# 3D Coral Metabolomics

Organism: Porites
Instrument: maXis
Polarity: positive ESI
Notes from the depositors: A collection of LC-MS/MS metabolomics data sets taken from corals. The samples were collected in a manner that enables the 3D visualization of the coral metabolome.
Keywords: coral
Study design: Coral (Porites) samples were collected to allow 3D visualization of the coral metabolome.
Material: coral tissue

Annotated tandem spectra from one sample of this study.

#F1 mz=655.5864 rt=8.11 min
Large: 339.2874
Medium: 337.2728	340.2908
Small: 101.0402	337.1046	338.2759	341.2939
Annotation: Composition C38H80NaO6+; not identified further.

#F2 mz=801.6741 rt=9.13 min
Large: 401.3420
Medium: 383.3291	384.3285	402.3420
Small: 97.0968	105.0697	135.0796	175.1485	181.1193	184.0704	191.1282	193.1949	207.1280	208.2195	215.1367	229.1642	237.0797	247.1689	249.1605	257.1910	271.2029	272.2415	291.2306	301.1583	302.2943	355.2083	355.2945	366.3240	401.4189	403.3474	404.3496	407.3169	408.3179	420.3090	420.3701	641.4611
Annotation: Composition C54H89O4+; not identified further.
Peaks:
105.0697 C8H9+
135.0796 C9H11O+
175.1485 C13H19+
191.1282 C9H19O4+
193.1949 C14H25+
247.1689 C16H23O2+
257.1910 C18H25O+
291.2306 C19H31O2+
301.1583 C22H21O+
355.2083 C26H27O+
383.3291 C27H43O+
401.3420 C27H45O2+
407.3169 C25H43O4+

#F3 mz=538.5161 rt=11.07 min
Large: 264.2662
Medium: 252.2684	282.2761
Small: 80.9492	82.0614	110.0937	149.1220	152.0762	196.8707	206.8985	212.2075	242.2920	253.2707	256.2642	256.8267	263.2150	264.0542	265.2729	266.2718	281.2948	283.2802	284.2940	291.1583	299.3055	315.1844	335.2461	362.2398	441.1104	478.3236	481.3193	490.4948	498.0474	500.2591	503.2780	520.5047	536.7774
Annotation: Fragments are those of a ceramide. Mass fits Cer 18:1;O2/16:0, C34H67NO3, as [M+H]+.
Peaks:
252.2684 C17H34N+
256.2642 C16H34NO+
284.2940 C18H38NO+
490.4948 C33H64NO+ (CH4O2 lost)
520.5047 C34H66NO2+ (H2O lost)
